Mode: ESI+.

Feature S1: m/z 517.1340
69.034,3%|127.039,3%|189.054,10% C11H9O3+|203.033,3%|247.074,2%|251.070,12% C16H11O3+|265.086,4% C17H13O3+|278.057,4%|279.065,12% C17H11O4+|293.081,16% C18H13O4+|294.052,2%|297.075,2%|309.075,12% C18H13O5+|311.091,100% C18H15O5+|312.096,8%|313.071,3%|337.070,14% C19H13O6+|355.078,3%
Which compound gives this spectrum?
The ion is C25H25O12+. Retention 2.8 min.

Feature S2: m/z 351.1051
78.018,5%|147.042,9% C7H8NaO2+|154.912,6%|166.862,5%|181.050,6% C9H9O4+|203.032,8% C9H8NaO4+|227.052,38% C8H12NaO6+|243.949,6%|295.090,6%|351.105,100% C15H20NaO8+ (precursor)
Annotation?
The ion is C15H20NaO8+. Retention 2.5 min.

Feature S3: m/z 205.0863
115.054,11% C9H7+ loss of C3H6O3|117.070,44% C9H9+ loss of C3H4O3|145.065,100% C10H9O+ loss of C2H4O2|145.102,3%|146.068,4%|155.060,10%|159.081,2%|161.060,7% C10H9O2+ loss of C2H4O|173.060,86% C11H9O2+ loss of CH4O|174.063,4%|187.075,3%|187.111,2%|190.062,8%|205.086,26% C12H13O3+ (precursor)
Identity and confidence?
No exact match. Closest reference: Sinapyl alcohol, COc1cc(C=CCO)cc(OC)c1O ([M+H-H2O]+ 193.0859), shifted by +12.0000 (+C). (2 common, 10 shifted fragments) Ion formula C12H13O3+. The formula is firmer than the structure. Retention 2.8 min.

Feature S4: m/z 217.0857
60.045,3%|81.071,3% C6H9+|129.070,12% C10H9+ loss of C3H4O3|156.057,31% C11H8O+•|157.026,6%|157.065,18% C11H9O+ loss of C2H4O2|157.101,4%|171.117,5%|173.059,3% C11H9O2+ loss of C2H4O|174.068,9% C11H10O2+•|184.052,9% C12H8O2+•|185.060,6% C12H9O2+ loss of CH4O|187.075,24% C12H11O2+ loss of CH2O|189.091,25% C12H13O2+ loss of CO|194.943,4%|199.077,5% C13H11O2+ loss of H2O|202.063,14% C12H10O3+•|217.086,100% C13H13O3+ (precursor)
Which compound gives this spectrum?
The ion is C13H13O3+. Retention 2.8 min.

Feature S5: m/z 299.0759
55.055,5% C4H7+|57.034,3%|69.034,19% C4H5O+|81.034,12% C5H5O+|83.050,26% C5H7O+|85.029,13% C4H5O2+|99.045,3%|111.044,12% C6H7O2+|127.039,4%|129.055,17% C6H9O3+|153.018,100% C7H5O4+|154.021,4%|171.029,6% C7H7O5+|299.076,21% C13H15O8+ (precursor)
Annotation?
Level 4: C13H14O8 | [M+H]+. Retention 2.6 min.

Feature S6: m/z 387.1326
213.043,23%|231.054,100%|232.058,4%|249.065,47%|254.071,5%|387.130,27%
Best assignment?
Unassigned. Retention 2.7 min.

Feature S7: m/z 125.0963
55.019,14% C3H3O+ loss of C5H10|55.055,66% C4H7+ loss of C4H6O|55.935,2%|56.058,2%|56.966,10%|57.034,3% C3H5O+ loss of C5H8|59.050,1%|65.039,1%|67.055,16% C5H7+ loss of C3H6O|69.034,8% C4H5O+ loss of C4H8|69.071,18% C5H9+ loss of C3H4O|79.055,24% C6H7+ loss of C2H6O|81.070,42% C6H9+ loss of C2H4O|82.074,1%|83.050,16% C5H7O+ loss of C3H6|83.086,7% C6H11+ loss of C2H2O|84.960,32%|91.055,3% C7H7+ loss of CH6O|97.102,36% C7H13+ loss of CO|98.105,2%|102.971,10%|105.071,2%|107.086,24% C8H11+ loss of H2O|109.065,2%|111.045,2%|120.981,4%|125.096,100% C8H13O+ (precursor)
Best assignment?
The ion is C8H13O+. Possibly formed in the source. Retention 2.7 min.

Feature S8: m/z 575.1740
205.047,58% C9H10NaO4+|266.077,4%|267.084,37% C11H16NaO6+|279.774,4%|329.195,5%|331.079,12% C15H16NaO7+|506.748,5%|575.172,100% C26H32NaO13+ (precursor)
Identity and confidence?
The ion is C26H32NaO13+. Retention 2.7 min.

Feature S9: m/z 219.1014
53.011,3%|76.995,4%|84.960,4%|84.966,4%|93.070,4% C7H9+|129.070,16% C10H9+ loss of C3H6O3|131.050,5% C9H7O+ loss of C4H8O2|131.061,4%|131.086,27% C10H11+ loss of C3H4O3|137.060,5% C8H9O2+ loss of C5H6O|141.070,17% C11H9+ loss of C2H6O3|157.065,13% C11H9O+ loss of C2H6O2|159.080,24% C11H11O+ loss of C2H4O2|161.097,5% C11H13O+ loss of C2H2O2|163.075,5% C10H11O2+ loss of C3H4O|169.065,10% C12H9O+ loss of CH6O2|170.072,6%|171.080,4% C12H11O+ loss of CH4O2|173.096,6% C12H13O+ loss of CH2O2|174.067,43% C11H10O2+•|175.075,12% C11H11O2+ loss of C2H4O|186.067,11% C12H10O2+•|189.091,89% C12H13O2+ loss of CH2O|191.106,6% C12H15O2+ loss of CO|201.091,39% C13H13O2+ loss of H2O|219.101,100% C13H15O3+ (precursor)
What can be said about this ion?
The ion is C13H15O3+. Retention 2.5 min.

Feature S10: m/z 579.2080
57.910,3%|80.875,4%|81.020,4%|167.070,100% C9H11O3+|173.060,23% C11H9O2+|181.050,20% C9H9O4+|233.082,12% C13H13O4+|387.143,15%|417.155,7% C22H25O8+|518.818,5%|579.207,10% C28H35O13+ (precursor)
What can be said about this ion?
The ion is C28H35O13+. Class: Lignan glycosides. Retention 2.8 min.
Chance of each structure for C28H36O14 [M+H-H2O]+: COc1cc(C2OCC3(OC4OC(CO)C(O)C(O)C4O)C(c4cc(OC)c(O)c(OC)c4)OCC23)cc(OC)c1O, p=0.15 | other, p=0.85

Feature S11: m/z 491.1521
89.053,3%|199.060,3%|199.081,3%|205.047,100% C9H10NaO4+|206.050,3%|231.064,4%|266.076,21% C11H15NaO6+•|267.082,3%|280.346,3%|324.037,3%|491.151,25% C22H28NaO11+ (precursor)
Which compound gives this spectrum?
Ion C22H28NaO11+, likely [M+Na]+ of C22H28O11; structure open. Retention 2.5 min.
Chance of each structure for C22H28O11 [M+Na]+: COc1cc(C(=O)C(CO)Oc2c(OC)cc(C(O)C(O)CO)cc2OC)cc(OC)c1O (in silico), p=0.19 | other, p=0.81

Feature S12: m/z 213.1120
55.055,8% C4H7+|56.966,14%|67.055,5% C5H7+|69.071,8% C5H9+|79.055,9% C6H7+|83.086,47% C6H11+|87.045,6% C4H7O2+|88.076,5%|93.070,12% C7H9+|95.086,16% C7H11+|97.065,4% C6H9O+|107.050,13% C7H7O+|107.086,5% C8H11+|111.081,28% C7H11O+|121.065,7% C8H9O+ loss of C3H8O3|121.101,16% C9H13+ loss of C2H4O4|129.091,6% C7H13O2+ loss of C4H4O2|131.086,9% C10H11+ loss of CH6O4|135.081,4% C9H11O+ loss of C2H6O3|139.075,9% C8H11O2+ loss of C3H6O2|149.097,7% C10H13O+ loss of CH2O2 + H2O|155.107,12% C9H15O2+ loss of C2H2O2|157.086,16% C8H13O3+ loss of C3H4O|159.033,12%|163.076,6% C10H11O2+ loss of CH6O2|167.071,26% C9H11O3+ loss of C2H6O|167.107,6% C10H15O2+ loss of CH2O2|171.033,12%|175.028,21%|175.096,24% C8H15O4+ loss of C3H2|187.028,6%|189.044,7%|193.038,17%|195.033,15%|195.090,16%|213.112,100% C11H17O4+ (precursor)
Annotation?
The ion is C11H17O4+. Retention 2.7 min.
Chance of each structure for C11H16O4 [M+H]+: 8-oxo-8-prop-2-ynoxyoctanoic acid, C#CCOC(=O)CCCCCCC(=O)O, p=0.44 | other, p=0.56

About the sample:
Mass spectrometer: Q Exactive
Method: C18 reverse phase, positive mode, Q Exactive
Run type: blank
Title: ONR Primary - Stool and Plasma
